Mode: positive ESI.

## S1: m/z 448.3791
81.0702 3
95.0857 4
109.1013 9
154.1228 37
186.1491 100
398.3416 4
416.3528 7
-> Best ion formula, uncertain: C28H50NO3+. (p = 0.87). Eluted at 11.6 min.
Assigned peaks: 109.1013: C8H13+; 154.1228: C9H16NO+; 186.1491: C10H20NO2+; 416.3528: C27H46NO2+

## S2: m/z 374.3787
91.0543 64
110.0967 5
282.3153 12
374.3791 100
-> The ion is C26H48N+. Likely class: Benzene and substituted derivatives. (p = 0.99). Eluted at 12.2 min.
Structure candidates, most likely first: 0.30 benzyl-heptadecyl-dimethylazanium, CCCCCCCCCCCCCCCCC[N+](C)(C)Cc1ccccc1 as [M]+; 0.03 N-benzyl-N-methyloctadecan-1-amine, CCCCCCCCCCCCCCCCCCN(C)Cc1ccccc1 as [M+H]+; 0.67 other
Assigned peaks: 91.0543: C7H7+; 110.0967: C7H12N+; 282.3153: C19H40N+; 374.3791: precursor

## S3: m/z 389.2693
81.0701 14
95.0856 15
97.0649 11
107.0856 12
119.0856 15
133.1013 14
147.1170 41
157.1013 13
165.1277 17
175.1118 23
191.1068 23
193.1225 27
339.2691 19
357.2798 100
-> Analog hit: ChenoDeoxyCholic acid | CC(CCC(=O)O)C1CCC2C3C(O)CC4CC(O)CCC4(C)C3CCC12C | [M+H-H2O]+ | delta +13.9793 | +O -H2. Ion formula C24H37O4+. The link is tentative. Eluted at 11.4 min.
Assigned peaks: 81.0701: C6H9+; 95.0856: C7H11+; 97.0649: C6H9O+; 107.0856: C8H11+; 119.0856: C9H11+; 133.1013: C10H13+; 147.1170: C11H15+; 157.1013: C12H13+; 175.1118: C12H15O+; 191.1068: C12H15O2+; 193.1225: C12H17O2+

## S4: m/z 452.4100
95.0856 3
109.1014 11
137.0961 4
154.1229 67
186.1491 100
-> The ion is C28H54NO3+. (p = 1.00). Eluted at 12.7 min.
Assigned peaks: 109.1014: C8H13+; 154.1229: C9H16NO+; 186.1491: C10H20NO2+

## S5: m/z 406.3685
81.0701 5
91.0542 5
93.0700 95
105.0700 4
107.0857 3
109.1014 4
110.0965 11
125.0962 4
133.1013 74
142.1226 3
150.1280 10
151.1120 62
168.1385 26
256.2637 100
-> The ion is C26H48NO2+. (p = 0.96). Eluted at 11.7 min.
Assigned peaks: 81.0701: C6H9+; 91.0542: C7H7+; 93.0700: C7H9+; 109.1014: C8H13+; 110.0965: C7H12N+; 133.1013: C10H13+; 150.1280: C10H16N+; 151.1120: C10H15O+; 168.1385: C10H18NO+; 256.2637: C16H34NO+

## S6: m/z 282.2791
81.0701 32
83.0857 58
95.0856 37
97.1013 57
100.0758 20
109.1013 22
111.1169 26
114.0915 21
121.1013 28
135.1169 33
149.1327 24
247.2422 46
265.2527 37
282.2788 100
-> The ion is C18H36NO+. Likely class: Fatty Acyls. (p = 1.00). Eluted at 11.7 min.
Assigned peaks: 81.0701: C6H9+; 83.0857: C6H11+; 95.0856: C7H11+; 97.1013: C7H13+; 100.0758: C5H10NO+; 109.1013: C8H13+; 111.1169: C8H15+; 114.0915: C6H12NO+; 121.1013: C9H13+; 135.1169: C10H15+; 149.1327: C11H17+; 247.2422: C18H31+; 265.2527: C18H33O+; 282.2788: precursor

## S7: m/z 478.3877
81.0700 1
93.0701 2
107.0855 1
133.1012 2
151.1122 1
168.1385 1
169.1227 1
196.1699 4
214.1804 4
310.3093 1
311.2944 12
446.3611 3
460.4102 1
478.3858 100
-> The ion is C27H53NNaO4+. This ion alone may not settle the call. (p = 0.91). Eluted at 11.9 min.
Assigned peaks: 81.0700: C6H9+; 93.0701: C7H9+; 107.0855: C8H11+; 133.1012: C10H13+; 151.1122: C10H15O+; 168.1385: C10H18NO+; 169.1227: C10H17O2+; 196.1699: C12H22NO+; 214.1804: C12H24NO2+; 311.2944: C20H39O2+; 446.3611: C26H49NNaO3+; 478.3858: precursor

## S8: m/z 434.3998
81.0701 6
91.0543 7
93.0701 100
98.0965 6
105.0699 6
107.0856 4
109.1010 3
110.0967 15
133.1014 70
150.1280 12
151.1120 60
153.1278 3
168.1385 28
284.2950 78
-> Likely formula C28H51NO2 ([M+H]+, ion C28H52NO2+). (p = 0.75). Eluted at 12.3 min.
Assigned peaks: 81.0701: C6H9+; 91.0543: C7H7+; 93.0701: C7H9+; 98.0965: C6H12N+; 105.0699: C8H9+; 110.0967: C7H12N+; 133.1014: C10H13+; 150.1280: C10H16N+; 151.1120: C10H15O+; 168.1385: C10H18NO+; 284.2950: C18H38NO+

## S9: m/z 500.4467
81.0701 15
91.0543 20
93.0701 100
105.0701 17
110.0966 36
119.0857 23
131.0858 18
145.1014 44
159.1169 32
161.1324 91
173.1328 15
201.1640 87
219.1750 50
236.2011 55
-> The ion is C33H58NO2+. (p = 0.91). Eluted at 12.6 min.
Assigned peaks: 81.0701: C6H9+; 91.0543: C7H7+; 93.0701: C7H9+; 105.0701: C8H9+; 110.0966: C7H12N+; 119.0857: C9H11+; 131.0858: C10H11+; 145.1014: C11H13+; 159.1169: C12H15+; 161.1324: C12H17+; 173.1328: C13H17+; 201.1640: C15H21+; 219.1750: C15H23O+; 236.2011: C15H26NO+

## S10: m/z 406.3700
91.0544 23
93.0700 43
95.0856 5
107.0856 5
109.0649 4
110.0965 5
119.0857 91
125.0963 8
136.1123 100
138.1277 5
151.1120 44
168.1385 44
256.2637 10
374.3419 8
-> The ion is C26H48NO2+. (p = 0.98). Eluted at 12.1 min.
Assigned peaks: 91.0544: C7H7+; 93.0700: C7H9+; 95.0856: C7H11+; 107.0856: C8H11+; 109.0649: C7H9O+; 110.0965: C7H12N+; 119.0857: C9H11+; 125.0963: C8H13O+; 136.1123: C9H14N+; 138.1277: C9H16N+; 151.1120: C10H15O+; 168.1385: C10H18NO+; 256.2637: C16H34NO+; 374.3419: C25H44NO+

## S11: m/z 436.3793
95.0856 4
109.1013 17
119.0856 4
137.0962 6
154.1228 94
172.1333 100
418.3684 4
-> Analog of FA 18:1 amide of gamma-aminobutyric acid; mass difference +68.0626, +C5H8. That gives C27H49NO3 ([M+H]+). The link is tentative. Eluted at 11.4 min.
Assigned peaks: 95.0856: C7H11+; 109.1013: C8H13+; 137.0962: C9H13O+; 154.1228: C9H16NO+; 172.1333: C9H18NO2+

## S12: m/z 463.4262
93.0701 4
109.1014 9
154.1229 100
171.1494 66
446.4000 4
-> Likely formula C29H54N2O2 ([M+H]+, ion C29H55N2O2+). (p = 0.72). Eluted at 11.7 min.
Assigned peaks: 109.1014: C8H13+; 154.1229: C9H16NO+; 171.1494: C9H19N2O+

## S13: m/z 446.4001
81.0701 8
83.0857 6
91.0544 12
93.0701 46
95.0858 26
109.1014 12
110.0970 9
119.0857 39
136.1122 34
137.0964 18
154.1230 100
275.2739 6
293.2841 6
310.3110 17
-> The ion is C29H52NO2+. (p = 0.95). Eluted at 13.0 min.
Assigned peaks: 81.0701: C6H9+; 83.0857: C6H11+; 91.0544: C7H7+; 93.0701: C7H9+; 95.0858: C7H11+; 109.1014: C8H13+; 110.0970: C7H12N+; 119.0857: C9H11+; 136.1122: C9H14N+; 137.0964: C9H13O+; 154.1230: C9H16NO+; 275.2739: C20H35+; 293.2841: C20H37O+; 310.3110: C20H40NO+

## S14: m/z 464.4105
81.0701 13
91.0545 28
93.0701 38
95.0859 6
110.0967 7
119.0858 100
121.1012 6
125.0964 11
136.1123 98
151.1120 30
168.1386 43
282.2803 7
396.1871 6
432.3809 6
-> Likely formula C29H53NO3 ([M+H]+, ion C29H54NO3+). (p = 0.91). Eluted at 12.1 min.
Assigned peaks: 81.0701: C6H9+; 91.0545: C7H7+; 93.0701: C7H9+; 95.0859: C7H11+; 110.0967: C7H12N+; 119.0858: C9H11+; 121.1012: C9H13+; 125.0964: C8H13O+; 136.1123: C9H14N+; 151.1120: C10H15O+; 168.1386: C10H18NO+; 282.2803: C18H36NO+

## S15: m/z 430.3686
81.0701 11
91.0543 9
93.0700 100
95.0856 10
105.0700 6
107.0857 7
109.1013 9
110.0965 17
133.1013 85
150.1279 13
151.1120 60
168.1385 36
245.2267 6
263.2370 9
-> The ion is C28H48NO2+. (p = 1.00). Eluted at 11.4 min.
Assigned peaks: 81.0701: C6H9+; 91.0543: C7H7+; 93.0700: C7H9+; 95.0856: C7H11+; 105.0700: C8H9+; 107.0857: C8H11+; 109.1013: C8H13+; 110.0965: C7H12N+; 133.1013: C10H13+; 150.1279: C10H16N+; 151.1120: C10H15O+; 168.1385: C10H18NO+; 245.2267: C18H29+; 263.2370: C18H31O+

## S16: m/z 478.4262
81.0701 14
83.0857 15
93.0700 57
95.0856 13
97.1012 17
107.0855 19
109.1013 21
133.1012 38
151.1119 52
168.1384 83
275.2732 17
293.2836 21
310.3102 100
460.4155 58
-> Likely formula C30H55NO3 ([M+H]+, ion C30H56NO3+). (p = 0.71). Eluted at 11.8 min.
Assigned peaks: 81.0701: C6H9+; 83.0857: C6H11+; 93.0700: C7H9+; 95.0856: C7H11+; 97.1012: C7H13+; 107.0855: C8H11+; 109.1013: C8H13+; 133.1012: C10H13+; 151.1119: C10H15O+; 168.1384: C10H18NO+; 275.2732: C20H35+; 293.2836: C20H37O+; 310.3102: C20H40NO+; 460.4155: C30H54NO2+

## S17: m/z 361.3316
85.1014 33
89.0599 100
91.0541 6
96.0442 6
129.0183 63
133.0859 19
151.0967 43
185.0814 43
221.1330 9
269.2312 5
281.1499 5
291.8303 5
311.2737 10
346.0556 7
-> Likely formula C21H44O4 ([M+H]+, ion C21H45O4+). Likely class: Organooxygen compounds. (p = 0.98). Eluted at 11.6 min.
Structure candidates for C21H44O4 [M+H]+, most likely first: 0.43 2-[2-(2-pentadecoxyethoxy)ethoxy]ethanol, CCCCCCCCCCCCCCCOCCOCCOCCO; 0.57 other
Assigned peaks: 85.1014: C6H13+; 91.0541: C7H7+; 151.0967: C6H15O4+

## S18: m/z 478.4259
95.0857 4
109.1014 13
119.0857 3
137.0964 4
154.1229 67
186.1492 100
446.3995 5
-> Likely formula C30H55NO3 ([M+H]+, ion C30H56NO3+). (p = 0.88). Eluted at 12.7 min.
Structure candidates for C30H55NO3 [M+H]+, most likely first: 0.14 CCCCCCCCC=CCCCCCCCCCC(=O)NCC1(CC(=O)OC)CCCCC1 (in silico); 0.86 other
Assigned peaks: 109.1014: C8H13+; 137.0964: C9H13O+; 154.1229: C9H16NO+; 186.1492: C10H20NO2+; 446.3995: C29H52NO2+

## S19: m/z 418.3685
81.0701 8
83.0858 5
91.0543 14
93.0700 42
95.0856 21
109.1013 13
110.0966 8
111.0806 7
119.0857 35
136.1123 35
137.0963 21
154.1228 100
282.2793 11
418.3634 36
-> Best ion formula, uncertain: C27H48NO2+. (p = 0.60). Eluted at 12.1 min.
Assigned peaks: 81.0701: C6H9+; 83.0858: C6H11+; 91.0543: C7H7+; 93.0700: C7H9+; 95.0856: C7H11+; 109.1013: C8H13+; 110.0966: C7H12N+; 111.0806: C7H11O+; 119.0857: C9H11+; 136.1123: C9H14N+; 137.0963: C9H13O+; 154.1228: C9H16NO+; 282.2793: C18H36NO+; 418.3634: precursor

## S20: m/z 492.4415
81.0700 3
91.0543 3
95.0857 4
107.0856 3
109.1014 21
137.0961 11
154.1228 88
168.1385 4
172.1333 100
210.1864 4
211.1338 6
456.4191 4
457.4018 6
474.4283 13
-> Best ion formula, uncertain: C31H58NO3+. (p = 0.87). Eluted at 12.6 min.
Assigned peaks: 109.1014: C8H13+; 137.0961: C9H13O+; 154.1228: C9H16NO+; 168.1385: C10H18NO+; 172.1333: C9H18NO2+; 211.1338: C12H19O3+; 456.4191: C31H54NO+

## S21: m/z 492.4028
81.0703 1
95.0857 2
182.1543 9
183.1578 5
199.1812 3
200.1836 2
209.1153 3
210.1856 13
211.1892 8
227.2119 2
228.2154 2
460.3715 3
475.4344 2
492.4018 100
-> The ion is C28H55NNaO4+. This ion alone may not settle the call. (p = 0.95). Eluted at 12.1 min.
Assigned peaks: 81.0703: C6H9+; 95.0857: C7H11+; 182.1543: C11H20NO+; 209.1153: C10H18NaO3+; 210.1856: C13H24NO+; 492.4018: precursor

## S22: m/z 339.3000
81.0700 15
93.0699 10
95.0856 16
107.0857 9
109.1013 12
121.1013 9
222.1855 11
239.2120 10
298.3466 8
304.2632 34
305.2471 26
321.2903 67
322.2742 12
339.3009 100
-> Likely formula C20H38N2O2 ([M+H]+, ion C20H39N2O2+). (p = 0.83). Eluted at 11.2 min.
Assigned peaks: 81.0700: C6H9+; 93.0699: C7H9+; 95.0856: C7H11+; 107.0857: C8H11+; 109.1013: C8H13+; 121.1013: C9H13+; 222.1855: C14H24NO+; 239.2120: C14H27N2O+; 304.2632: C20H34NO+; 321.2903: C20H37N2O+; 322.2742: C20H36NO2+; 339.3009: precursor

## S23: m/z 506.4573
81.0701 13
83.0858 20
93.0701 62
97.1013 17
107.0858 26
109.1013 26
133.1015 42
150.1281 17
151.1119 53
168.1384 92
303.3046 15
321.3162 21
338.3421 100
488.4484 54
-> The ion is C32H60NO3+. (p = 0.97). Eluted at 12.5 min.
Assigned peaks: 81.0701: C6H9+; 83.0858: C6H11+; 93.0701: C7H9+; 97.1013: C7H13+; 107.0858: C8H11+; 109.1013: C8H13+; 133.1015: C10H13+; 150.1281: C10H16N+; 151.1119: C10H15O+; 168.1384: C10H18NO+; 303.3046: C22H39+; 321.3162: C22H41O+; 338.3421: C22H44NO+

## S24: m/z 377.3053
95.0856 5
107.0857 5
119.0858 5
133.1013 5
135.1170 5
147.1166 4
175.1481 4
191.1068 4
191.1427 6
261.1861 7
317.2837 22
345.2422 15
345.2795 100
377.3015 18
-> The ion is C24H41O3+. (p = 0.99). Eluted at 11.5 min.
Assigned peaks: 95.0856: C7H11+; 107.0857: C8H11+; 119.0858: C9H11+; 133.1013: C10H13+; 135.1170: C10H15+; 147.1166: C11H15+; 175.1481: C13H19+; 191.1427: C13H19O+; 261.1861: C17H25O2+; 317.2837: C22H37O+; 345.2795: C23H37O2+; 377.3015: precursor

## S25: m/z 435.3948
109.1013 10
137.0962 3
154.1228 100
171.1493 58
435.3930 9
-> The ion is C27H51N2O2+. (p = 1.00). Eluted at 11.3 min.
Assigned peaks: 109.1013: C8H13+; 154.1228: C9H16NO+; 171.1493: C9H19N2O+; 435.3930: precursor

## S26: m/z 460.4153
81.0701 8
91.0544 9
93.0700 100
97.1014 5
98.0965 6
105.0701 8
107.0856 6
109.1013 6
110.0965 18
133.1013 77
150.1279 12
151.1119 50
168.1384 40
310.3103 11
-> The ion is C30H54NO2+. (p = 0.97). Eluted at 12.3 min.
Assigned peaks: 81.0701: C6H9+; 91.0544: C7H7+; 93.0700: C7H9+; 97.1014: C7H13+; 98.0965: C6H12N+; 105.0701: C8H9+; 107.0856: C8H11+; 109.1013: C8H13+; 110.0965: C7H12N+; 133.1013: C10H13+; 150.1279: C10H16N+; 151.1119: C10H15O+; 168.1384: C10H18NO+; 310.3103: C20H40NO+

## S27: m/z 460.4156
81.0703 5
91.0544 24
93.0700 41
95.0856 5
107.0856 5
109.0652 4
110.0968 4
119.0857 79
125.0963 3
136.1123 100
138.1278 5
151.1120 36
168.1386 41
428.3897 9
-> The ion is C30H54NO2+. (p = 0.97). Eluted at 13.0 min.
Assigned peaks: 81.0703: C6H9+; 91.0544: C7H7+; 93.0700: C7H9+; 95.0856: C7H11+; 107.0856: C8H11+; 119.0857: C9H11+; 136.1123: C9H14N+; 138.1278: C9H16N+; 151.1120: C10H15O+; 168.1386: C10H18NO+; 428.3897: C29H50NO+

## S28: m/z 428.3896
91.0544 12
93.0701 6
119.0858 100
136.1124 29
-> The ion is C29H50NO+. (p = 0.98). Eluted at 13.0 min.
Assigned peaks: 91.0544: C7H7+; 93.0701: C7H9+; 119.0858: C9H11+; 136.1124: C9H14N+

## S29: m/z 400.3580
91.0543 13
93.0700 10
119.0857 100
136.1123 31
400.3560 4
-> The ion is C27H46NO+. (p = 1.00). Eluted at 12.1 min.
Assigned peaks: 91.0543: C7H7+; 93.0700: C7H9+; 119.0857: C9H11+; 136.1123: C9H14N+; 400.3560: precursor

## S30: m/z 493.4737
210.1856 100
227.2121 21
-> Best ion formula, uncertain: C31H61N2O2+. (p = 0.78). Eluted at 12.7 min.
Assigned peaks: 210.1856: C13H24NO+; 227.2121: C13H27N2O+

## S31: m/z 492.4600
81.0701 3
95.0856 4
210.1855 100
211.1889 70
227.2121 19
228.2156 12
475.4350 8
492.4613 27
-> Not annotated. Eluted at 11.9 min.

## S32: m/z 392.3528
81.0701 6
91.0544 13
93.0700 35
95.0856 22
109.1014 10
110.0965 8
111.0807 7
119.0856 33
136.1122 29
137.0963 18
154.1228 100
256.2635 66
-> The ion is C25H46NO2+. (p = 0.98). Eluted at 12.1 min.
Assigned peaks: 81.0701: C6H9+; 91.0544: C7H7+; 93.0700: C7H9+; 95.0856: C7H11+; 109.1014: C8H13+; 110.0965: C7H12N+; 111.0807: C7H11O+; 119.0856: C9H11+; 136.1122: C9H14N+; 137.0963: C9H13O+; 154.1228: C9H16NO+; 256.2635: C16H34NO+

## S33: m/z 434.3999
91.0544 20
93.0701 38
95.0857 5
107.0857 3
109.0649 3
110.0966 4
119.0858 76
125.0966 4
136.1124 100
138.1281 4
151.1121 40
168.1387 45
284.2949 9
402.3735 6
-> The ion is C28H52NO2+. (p = 0.96). Eluted at 13.0 min.
Assigned peaks: 91.0544: C7H7+; 93.0701: C7H9+; 95.0857: C7H11+; 119.0858: C9H11+; 125.0966: C8H13O+; 136.1124: C9H14N+; 151.1121: C10H15O+; 168.1387: C10H18NO+; 284.2949: C18H38NO+; 402.3735: C27H48NO+

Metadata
Source given for the study: environmental samples
Acquired on: Q Exactive
Setting: coral reef, Moorea
Material: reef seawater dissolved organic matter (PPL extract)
Extract: solid-phase extraction (PPL)
Study: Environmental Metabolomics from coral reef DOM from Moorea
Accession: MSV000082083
